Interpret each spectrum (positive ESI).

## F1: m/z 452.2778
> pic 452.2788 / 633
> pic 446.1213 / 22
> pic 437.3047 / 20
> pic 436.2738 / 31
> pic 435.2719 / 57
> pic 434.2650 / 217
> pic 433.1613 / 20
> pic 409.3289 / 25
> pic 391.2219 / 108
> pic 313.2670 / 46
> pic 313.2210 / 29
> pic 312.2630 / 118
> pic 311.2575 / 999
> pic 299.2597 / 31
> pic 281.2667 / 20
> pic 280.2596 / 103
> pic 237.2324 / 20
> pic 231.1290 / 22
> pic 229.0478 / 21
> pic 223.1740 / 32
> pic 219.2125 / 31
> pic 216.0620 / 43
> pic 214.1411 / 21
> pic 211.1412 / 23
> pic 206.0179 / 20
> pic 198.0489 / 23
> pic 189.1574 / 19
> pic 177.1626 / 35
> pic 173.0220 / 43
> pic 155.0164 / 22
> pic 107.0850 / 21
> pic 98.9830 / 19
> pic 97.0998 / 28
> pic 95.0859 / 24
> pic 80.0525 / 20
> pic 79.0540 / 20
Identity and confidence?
[M+H]+ of LPE 16:1, C21H42NO7P (rule-based lipid annotation). Double-bond position and branching are not determined. tR 5.5 min.
Annotated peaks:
- m/z 173.0220 C3H10O6P+
- m/z 311.2575 C19H35O3+
- m/z 452.2788 C21H43NO7P+ (precursor)

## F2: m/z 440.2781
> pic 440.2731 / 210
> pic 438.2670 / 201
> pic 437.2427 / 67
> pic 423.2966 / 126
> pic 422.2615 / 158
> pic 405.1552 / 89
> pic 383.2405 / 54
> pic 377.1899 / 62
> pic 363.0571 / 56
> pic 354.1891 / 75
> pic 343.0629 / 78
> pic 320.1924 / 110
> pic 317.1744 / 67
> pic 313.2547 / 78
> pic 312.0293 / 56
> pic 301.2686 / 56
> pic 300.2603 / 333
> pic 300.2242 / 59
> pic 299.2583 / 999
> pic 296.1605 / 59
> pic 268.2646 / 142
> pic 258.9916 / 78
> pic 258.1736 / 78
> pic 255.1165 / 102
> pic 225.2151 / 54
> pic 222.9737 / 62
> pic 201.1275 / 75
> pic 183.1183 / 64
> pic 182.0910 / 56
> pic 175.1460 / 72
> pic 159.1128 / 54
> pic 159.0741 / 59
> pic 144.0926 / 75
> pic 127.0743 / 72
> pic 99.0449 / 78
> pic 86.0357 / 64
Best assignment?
Lipid: LPE 15:0 (C20H42NO7P, [M+H]+). tR 5.5 min.
Annotated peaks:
- m/z 99.0449 C5H7O2+
- m/z 201.1275 C14H17O+
- m/z 268.2646 C17H34NO+
- m/z 299.2583 C18H35O3+
- m/z 440.2731 C20H43NO7P+ (precursor)

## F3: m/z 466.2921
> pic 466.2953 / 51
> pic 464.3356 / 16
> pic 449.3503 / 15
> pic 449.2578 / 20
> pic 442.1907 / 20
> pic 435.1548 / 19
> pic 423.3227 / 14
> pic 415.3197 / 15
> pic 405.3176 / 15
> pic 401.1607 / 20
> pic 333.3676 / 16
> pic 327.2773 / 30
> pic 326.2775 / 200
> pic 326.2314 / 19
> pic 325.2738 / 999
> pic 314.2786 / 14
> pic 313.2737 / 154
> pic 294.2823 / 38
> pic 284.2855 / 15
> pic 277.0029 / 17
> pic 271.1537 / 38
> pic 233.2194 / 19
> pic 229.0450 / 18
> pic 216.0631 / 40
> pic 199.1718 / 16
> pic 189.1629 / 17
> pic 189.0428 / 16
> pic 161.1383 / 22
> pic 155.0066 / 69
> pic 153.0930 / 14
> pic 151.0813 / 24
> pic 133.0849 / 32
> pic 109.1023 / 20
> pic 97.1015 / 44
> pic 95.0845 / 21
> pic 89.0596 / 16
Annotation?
Lipid: LPE 17:1 (C22H44NO7P, [M+H]+). tR 5.6 min.
Annotated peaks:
- m/z 97.1015 C7H13+
- m/z 216.0631 C5H15NO6P+
- m/z 313.2737 C19H37O3+
- m/z 325.2738 C20H37O3+
- m/z 466.2953 C22H45NO7P+ (precursor)

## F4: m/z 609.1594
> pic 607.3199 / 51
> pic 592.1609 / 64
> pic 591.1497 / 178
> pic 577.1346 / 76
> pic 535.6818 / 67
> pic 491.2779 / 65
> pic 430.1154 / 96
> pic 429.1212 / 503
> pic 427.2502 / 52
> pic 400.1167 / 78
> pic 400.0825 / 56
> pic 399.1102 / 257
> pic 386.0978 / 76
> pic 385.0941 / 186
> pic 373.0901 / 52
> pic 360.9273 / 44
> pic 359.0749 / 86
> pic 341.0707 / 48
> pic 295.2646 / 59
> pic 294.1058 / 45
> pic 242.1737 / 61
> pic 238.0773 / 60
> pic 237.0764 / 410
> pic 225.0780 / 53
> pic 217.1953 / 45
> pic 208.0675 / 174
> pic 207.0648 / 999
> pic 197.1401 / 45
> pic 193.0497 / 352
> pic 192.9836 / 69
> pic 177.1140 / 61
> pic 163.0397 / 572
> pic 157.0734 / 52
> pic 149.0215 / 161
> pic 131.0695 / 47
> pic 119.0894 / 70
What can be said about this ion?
Ion C31H29O13+, likely [M+H]+ of C31H28O13; structure open. Estimated probability 0.94. tR 5.6 min.
Annotated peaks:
- m/z 131.0695 C6H11O3+
- m/z 163.0397 C9H7O3+
- m/z 192.9836 CH5O11+
- m/z 193.0497 C10H9O4+
- m/z 207.0648 C11H11O4+
- m/z 237.0764 C12H13O5+
- m/z 341.0707 C11H17O12+
- m/z 577.1346 C30H25O12+ (loss of CH4O)
- m/z 591.1497 C31H27O12+ (loss of H2O)

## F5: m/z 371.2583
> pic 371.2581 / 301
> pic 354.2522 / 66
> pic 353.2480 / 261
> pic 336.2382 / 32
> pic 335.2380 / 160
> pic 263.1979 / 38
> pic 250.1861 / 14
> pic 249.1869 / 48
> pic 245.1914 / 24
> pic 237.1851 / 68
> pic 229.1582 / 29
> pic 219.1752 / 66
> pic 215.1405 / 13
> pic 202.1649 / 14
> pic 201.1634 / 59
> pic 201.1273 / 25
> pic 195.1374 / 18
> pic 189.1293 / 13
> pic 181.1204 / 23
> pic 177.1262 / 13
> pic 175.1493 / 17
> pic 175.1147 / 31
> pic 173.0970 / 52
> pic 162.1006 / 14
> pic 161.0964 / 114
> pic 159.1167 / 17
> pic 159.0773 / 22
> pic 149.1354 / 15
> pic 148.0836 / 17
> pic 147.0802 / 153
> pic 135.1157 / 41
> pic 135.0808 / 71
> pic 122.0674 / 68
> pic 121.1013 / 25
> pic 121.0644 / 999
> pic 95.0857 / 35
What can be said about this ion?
Ion formula C24H35O3+; adduct and structure open. Likely class: Steroids and steroid derivatives. Estimated probability 1.00. tR 5.7 min.
Annotated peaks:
- m/z 121.0644 C8H9O+
- m/z 135.0808 C9H11O+
- m/z 147.0802 C10H11O+
- m/z 161.0964 C11H13O+
- m/z 173.0970 C12H13O+
- m/z 201.1634 C15H21+
- m/z 219.1752 C15H23O+
- m/z 237.1851 C15H25O2+
- m/z 335.2380 C24H31O+ (loss of 2 H2O)
- m/z 353.2480 C24H33O2+ (loss of H2O)
- m/z 371.2581 C24H35O3+ (precursor)

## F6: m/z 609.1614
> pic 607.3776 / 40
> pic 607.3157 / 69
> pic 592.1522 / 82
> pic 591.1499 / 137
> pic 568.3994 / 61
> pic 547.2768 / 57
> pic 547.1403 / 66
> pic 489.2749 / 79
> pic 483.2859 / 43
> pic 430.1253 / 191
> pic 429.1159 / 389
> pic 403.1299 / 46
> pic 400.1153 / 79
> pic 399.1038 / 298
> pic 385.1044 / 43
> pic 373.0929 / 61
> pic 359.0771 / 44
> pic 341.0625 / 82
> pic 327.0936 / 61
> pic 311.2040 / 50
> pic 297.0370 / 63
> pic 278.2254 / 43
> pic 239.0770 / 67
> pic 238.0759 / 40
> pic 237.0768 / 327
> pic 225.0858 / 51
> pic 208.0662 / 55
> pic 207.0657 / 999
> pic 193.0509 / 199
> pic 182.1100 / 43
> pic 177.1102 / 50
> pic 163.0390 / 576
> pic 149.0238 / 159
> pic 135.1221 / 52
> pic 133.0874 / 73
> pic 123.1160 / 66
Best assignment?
Ion C31H29O13+, likely [M+H]+ of C31H28O13; structure open. Estimated probability 0.92. tR 5.7 min.
Annotated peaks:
- m/z 123.1160 C9H15+
- m/z 149.0238 C8H5O3+
- m/z 163.0390 C9H7O3+
- m/z 207.0657 C11H11O4+
- m/z 237.0768 C12H13O5+
- m/z 239.0770 C8H15O8+
- m/z 359.0771 C18H15O8+
- m/z 373.0929 C19H17O8+
- m/z 430.1253 C22H22O9+•
- m/z 591.1499 C31H27O12+ (loss of H2O)

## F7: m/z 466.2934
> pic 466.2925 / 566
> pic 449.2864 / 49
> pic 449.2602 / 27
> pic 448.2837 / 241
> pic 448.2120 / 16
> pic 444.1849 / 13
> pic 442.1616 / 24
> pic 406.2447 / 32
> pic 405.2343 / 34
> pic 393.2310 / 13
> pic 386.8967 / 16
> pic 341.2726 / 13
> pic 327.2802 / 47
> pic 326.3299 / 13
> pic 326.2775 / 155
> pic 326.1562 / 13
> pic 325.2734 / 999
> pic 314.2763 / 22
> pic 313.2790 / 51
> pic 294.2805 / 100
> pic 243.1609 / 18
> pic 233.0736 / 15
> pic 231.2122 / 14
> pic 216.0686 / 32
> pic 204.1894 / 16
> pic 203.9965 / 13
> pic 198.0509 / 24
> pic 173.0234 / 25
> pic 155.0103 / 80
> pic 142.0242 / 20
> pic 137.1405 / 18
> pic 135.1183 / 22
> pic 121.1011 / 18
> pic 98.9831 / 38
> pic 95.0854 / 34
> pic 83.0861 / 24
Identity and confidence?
Level 3: LPE 17:1 | C22H44NO7P | [M+H]+. tR 5.7 min.
Annotated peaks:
- m/z 155.0103 C3H8O5P+
- m/z 325.2734 C20H37O3+
- m/z 448.2837 C22H43NO6P+ (loss of H2O)
- m/z 466.2925 C22H45NO7P+ (precursor)

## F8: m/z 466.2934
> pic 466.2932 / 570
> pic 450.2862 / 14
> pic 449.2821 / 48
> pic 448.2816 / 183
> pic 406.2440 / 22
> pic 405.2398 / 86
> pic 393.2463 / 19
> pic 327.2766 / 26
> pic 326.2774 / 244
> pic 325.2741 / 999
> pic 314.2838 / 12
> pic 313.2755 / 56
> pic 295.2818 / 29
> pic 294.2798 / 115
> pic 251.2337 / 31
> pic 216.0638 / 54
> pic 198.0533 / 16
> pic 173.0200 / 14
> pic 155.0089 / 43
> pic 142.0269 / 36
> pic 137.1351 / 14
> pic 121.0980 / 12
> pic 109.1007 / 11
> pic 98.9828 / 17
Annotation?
Level 3: LPE 17:1 | C22H44NO7P | [M+H]+. tR 5.7 min.
Annotated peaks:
- m/z 216.0638 C5H15NO6P+
- m/z 294.2798 C19H36NO+
- m/z 325.2741 C20H37O3+
- m/z 405.2398 C20H38O6P+ (loss of C2H7NO)
- m/z 448.2816 C22H43NO6P+ (loss of H2O)
- m/z 466.2932 C22H45NO7P+ (precursor)

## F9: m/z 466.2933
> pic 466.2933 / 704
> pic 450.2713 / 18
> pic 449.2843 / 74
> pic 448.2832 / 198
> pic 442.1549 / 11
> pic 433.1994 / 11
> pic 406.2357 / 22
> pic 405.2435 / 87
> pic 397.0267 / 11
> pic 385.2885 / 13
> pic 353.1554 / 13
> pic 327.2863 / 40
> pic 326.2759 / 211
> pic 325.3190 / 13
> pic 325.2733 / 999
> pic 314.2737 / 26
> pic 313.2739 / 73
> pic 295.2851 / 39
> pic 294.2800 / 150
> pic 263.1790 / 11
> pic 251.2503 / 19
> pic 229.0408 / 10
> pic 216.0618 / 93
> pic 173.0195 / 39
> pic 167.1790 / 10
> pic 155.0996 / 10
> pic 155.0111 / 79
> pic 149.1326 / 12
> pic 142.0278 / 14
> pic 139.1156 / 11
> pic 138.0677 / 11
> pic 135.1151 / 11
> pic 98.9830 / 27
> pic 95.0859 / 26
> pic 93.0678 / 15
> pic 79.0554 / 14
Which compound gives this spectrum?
lysophosphatidylethanolamine; LPE 17:1; C22H44NO7P; [M+H]+. Double-bond position and branching are not determined. tR 5.7 min.
Annotated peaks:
- m/z 155.0111 C3H8O5P+
- m/z 294.2800 C19H36NO+
- m/z 313.2739 C19H37O3+
- m/z 325.2733 C20H37O3+
- m/z 448.2832 C22H43NO6P+ (loss of H2O)
- m/z 466.2933 C22H45NO7P+ (precursor)

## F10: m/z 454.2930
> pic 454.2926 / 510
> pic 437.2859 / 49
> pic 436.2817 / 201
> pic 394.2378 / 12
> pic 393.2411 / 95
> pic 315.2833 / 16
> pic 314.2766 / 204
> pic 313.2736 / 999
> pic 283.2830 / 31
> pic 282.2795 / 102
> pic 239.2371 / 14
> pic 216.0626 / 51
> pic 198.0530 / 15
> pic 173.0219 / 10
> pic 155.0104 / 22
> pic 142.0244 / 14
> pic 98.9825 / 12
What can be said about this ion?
Fragments are those of a lysophosphatidylethanolamine. Mass fits LPE 16:0, C21H44NO7P, as [M+H]+. tR 5.8 min.
Annotated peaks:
- m/z 216.0626 C5H15NO6P+
- m/z 282.2795 C18H36NO+
- m/z 313.2736 C19H37O3+
- m/z 393.2411 C19H38O6P+ (loss of C2H7NO)
- m/z 436.2817 C21H43NO6P+ (loss of H2O)
- m/z 454.2926 C21H45NO7P+ (precursor)

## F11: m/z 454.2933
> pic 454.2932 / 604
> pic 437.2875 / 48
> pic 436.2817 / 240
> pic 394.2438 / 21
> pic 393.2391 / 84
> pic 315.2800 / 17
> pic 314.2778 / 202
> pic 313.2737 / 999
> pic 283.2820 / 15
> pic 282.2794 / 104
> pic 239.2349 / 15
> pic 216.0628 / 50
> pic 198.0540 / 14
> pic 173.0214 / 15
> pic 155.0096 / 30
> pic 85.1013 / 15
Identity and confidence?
Fragments are those of a lysophosphatidylethanolamine. Mass fits LPE 16:0, C21H44NO7P, as [M+H]+. The spectrum gives chain length, not branching or attachment site. tR 5.8 min.
Annotated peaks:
- m/z 216.0628 C5H15NO6P+
- m/z 282.2794 C18H36NO+
- m/z 313.2737 C19H37O3+
- m/z 436.2817 C21H43NO6P+ (loss of H2O)
- m/z 454.2932 C21H45NO7P+ (precursor)

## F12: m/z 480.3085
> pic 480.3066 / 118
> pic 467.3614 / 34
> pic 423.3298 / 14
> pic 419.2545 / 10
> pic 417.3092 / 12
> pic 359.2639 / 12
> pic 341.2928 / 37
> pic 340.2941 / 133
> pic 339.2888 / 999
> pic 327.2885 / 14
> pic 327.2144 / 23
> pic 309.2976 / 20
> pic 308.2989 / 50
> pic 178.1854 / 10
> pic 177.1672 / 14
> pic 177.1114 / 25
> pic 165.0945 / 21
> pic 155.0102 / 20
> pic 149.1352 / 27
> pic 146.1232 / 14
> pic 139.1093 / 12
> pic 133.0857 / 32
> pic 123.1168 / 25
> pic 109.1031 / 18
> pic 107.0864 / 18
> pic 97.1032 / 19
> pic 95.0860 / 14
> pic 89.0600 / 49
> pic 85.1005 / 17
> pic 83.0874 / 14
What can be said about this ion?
Level 3: LPE 18:1 | C23H46NO7P | [M+H]+. tR 5.9 min.
Annotated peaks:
- m/z 89.0600 C4H9O2+
- m/z 339.2888 C21H39O3+
- m/z 480.3066 C23H47NO7P+ (precursor)

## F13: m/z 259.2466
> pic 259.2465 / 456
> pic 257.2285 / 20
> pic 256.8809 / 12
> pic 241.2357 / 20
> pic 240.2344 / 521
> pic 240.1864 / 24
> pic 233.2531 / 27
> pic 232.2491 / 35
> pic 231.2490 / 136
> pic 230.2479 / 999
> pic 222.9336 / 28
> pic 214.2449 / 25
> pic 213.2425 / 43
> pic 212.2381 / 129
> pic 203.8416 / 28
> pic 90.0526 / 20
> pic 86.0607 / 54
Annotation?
No confident match or formula. tR 5.9 min.

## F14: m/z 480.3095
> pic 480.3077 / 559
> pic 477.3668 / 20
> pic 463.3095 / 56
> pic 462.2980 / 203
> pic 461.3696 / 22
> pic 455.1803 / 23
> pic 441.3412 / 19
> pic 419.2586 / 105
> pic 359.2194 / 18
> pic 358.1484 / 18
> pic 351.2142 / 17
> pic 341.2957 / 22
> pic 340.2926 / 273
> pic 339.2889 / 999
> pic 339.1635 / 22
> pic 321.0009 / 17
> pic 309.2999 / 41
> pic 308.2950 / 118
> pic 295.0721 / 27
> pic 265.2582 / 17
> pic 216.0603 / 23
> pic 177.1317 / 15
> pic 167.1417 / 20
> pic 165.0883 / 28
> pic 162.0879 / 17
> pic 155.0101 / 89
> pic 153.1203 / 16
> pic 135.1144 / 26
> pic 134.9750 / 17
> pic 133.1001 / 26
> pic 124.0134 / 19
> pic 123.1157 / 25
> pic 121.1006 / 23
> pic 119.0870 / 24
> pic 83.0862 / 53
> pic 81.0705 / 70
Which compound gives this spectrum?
Lipid: LPE 18:1 (C23H46NO7P, [M+H]+). tR 5.9 min.
Annotated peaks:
- m/z 81.0705 C6H9+
- m/z 83.0862 C6H11+
- m/z 155.0101 C3H8O5P+
- m/z 308.2950 C20H38NO+
- m/z 339.2889 C21H39O3+
- m/z 462.2980 C23H45NO6P+ (loss of H2O)
- m/z 480.3077 C23H47NO7P+ (precursor)

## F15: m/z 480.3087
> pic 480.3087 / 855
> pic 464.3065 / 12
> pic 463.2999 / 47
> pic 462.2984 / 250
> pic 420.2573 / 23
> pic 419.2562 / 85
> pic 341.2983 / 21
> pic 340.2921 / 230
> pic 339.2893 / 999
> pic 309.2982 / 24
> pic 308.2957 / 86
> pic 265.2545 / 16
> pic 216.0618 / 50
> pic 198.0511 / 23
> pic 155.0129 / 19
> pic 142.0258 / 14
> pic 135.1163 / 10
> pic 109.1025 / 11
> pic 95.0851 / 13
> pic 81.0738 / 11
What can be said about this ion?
LPE 18:1, C23H46NO7P, [M+H]+; lysophosphatidylethanolamine by its class-specific fragments. tR 5.9 min.
Annotated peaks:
- m/z 308.2957 C20H38NO+
- m/z 339.2893 C21H39O3+
- m/z 419.2562 C21H40O6P+ (loss of C2H7NO)
- m/z 462.2984 C23H45NO6P+ (loss of H2O)
- m/z 480.3087 C23H47NO7P+ (precursor)

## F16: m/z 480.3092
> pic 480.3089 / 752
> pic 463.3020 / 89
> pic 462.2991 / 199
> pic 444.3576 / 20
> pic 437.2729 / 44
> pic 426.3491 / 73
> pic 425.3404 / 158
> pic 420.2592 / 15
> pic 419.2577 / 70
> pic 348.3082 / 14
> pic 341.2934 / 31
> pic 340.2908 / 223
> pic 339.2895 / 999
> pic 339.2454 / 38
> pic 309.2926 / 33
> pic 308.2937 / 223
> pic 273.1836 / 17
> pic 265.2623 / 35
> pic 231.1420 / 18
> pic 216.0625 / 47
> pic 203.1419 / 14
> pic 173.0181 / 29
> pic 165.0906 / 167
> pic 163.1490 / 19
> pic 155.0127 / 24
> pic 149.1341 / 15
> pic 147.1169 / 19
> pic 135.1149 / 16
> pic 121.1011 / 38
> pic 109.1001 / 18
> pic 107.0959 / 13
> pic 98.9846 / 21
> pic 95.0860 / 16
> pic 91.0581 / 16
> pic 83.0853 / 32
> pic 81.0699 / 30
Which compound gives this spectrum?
lysophosphatidylethanolamine; LPE 18:1; C23H46NO7P; [M+H]+. The chain is known only by its carbons and double bonds. tR 6.0 min.
Annotated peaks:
- m/z 165.0906 C10H13O2+
- m/z 216.0625 C5H15NO6P+
- m/z 339.2895 C21H39O3+
- m/z 462.2991 C23H45NO6P+ (loss of H2O)
- m/z 480.3089 C23H47NO7P+ (precursor)

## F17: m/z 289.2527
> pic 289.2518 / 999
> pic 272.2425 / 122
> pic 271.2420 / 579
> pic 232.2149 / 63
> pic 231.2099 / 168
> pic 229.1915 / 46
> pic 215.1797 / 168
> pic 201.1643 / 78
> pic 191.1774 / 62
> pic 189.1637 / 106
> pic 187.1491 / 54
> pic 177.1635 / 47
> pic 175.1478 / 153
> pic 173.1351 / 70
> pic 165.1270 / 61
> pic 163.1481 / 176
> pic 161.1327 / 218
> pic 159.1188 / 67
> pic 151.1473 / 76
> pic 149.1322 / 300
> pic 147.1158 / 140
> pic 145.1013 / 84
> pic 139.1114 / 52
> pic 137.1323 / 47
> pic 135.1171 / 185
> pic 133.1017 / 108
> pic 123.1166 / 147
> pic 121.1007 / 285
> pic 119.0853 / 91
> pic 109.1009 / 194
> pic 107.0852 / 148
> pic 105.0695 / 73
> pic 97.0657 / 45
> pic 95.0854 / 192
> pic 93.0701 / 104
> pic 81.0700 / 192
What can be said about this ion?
Ion formula C20H33O+; adduct and structure open. Likely class: Prenol lipids. Estimated probability 1.00. tR 6.0 min.
Annotated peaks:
- m/z 81.0700 C6H9+
- m/z 93.0701 C7H9+
- m/z 95.0854 C7H11+
- m/z 97.0657 C6H9O+
- m/z 105.0695 C8H9+
- m/z 107.0852 C8H11+
- m/z 109.1009 C8H13+
- m/z 119.0853 C9H11+
- m/z 121.1007 C9H13+
- m/z 123.1166 C9H15+
- m/z 133.1017 C10H13+
- m/z 135.1171 C10H15+
- m/z 137.1323 C10H17+
- m/z 139.1114 C9H15O+
- m/z 145.1013 C11H13+
- m/z 149.1322 C11H17+
- m/z 151.1473 C11H19+
- m/z 161.1327 C12H17+
- m/z 163.1481 C12H19+
- m/z 165.1270 C11H17O+
- m/z 175.1478 C13H19+
- m/z 177.1635 C13H21+
- m/z 187.1491 C14H19+
- m/z 189.1637 C14H21+
- m/z 201.1643 C15H21+ (loss of C5H12O)
- m/z 215.1797 C16H23+ (loss of C4H10O)
- m/z 231.2099 C17H27+ (loss of C3H6O)
- m/z 271.2420 C20H31+ (loss of H2O)
- m/z 289.2518 C20H33O+ (precursor)

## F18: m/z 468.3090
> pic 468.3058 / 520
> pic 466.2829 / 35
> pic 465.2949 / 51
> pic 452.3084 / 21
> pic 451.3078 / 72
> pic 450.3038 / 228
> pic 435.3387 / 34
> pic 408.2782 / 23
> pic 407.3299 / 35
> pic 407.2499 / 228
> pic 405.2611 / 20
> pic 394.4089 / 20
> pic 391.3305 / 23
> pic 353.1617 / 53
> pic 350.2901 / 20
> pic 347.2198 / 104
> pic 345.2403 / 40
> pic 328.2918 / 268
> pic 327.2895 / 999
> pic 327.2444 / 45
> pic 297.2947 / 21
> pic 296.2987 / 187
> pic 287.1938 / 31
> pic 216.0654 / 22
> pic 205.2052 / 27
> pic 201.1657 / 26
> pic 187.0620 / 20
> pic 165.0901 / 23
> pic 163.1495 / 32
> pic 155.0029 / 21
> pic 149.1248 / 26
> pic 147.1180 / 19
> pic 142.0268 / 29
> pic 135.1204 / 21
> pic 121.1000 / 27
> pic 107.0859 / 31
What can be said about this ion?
lysophosphatidylethanolamine; LPE 17:0; C22H46NO7P; [M+H]+. tR 6.1 min.
Annotated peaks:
- m/z 327.2895 C20H39O3+
- m/z 468.3058 C22H47NO7P+ (precursor)

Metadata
Organism: Homo sapiens
Acquired on: maXis impact HD
Material: stool (fecal swab)
Extract: 90% ethanol-water
Method: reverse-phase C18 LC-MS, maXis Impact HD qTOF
Title: American Gut Phase 1 - Metabolomics
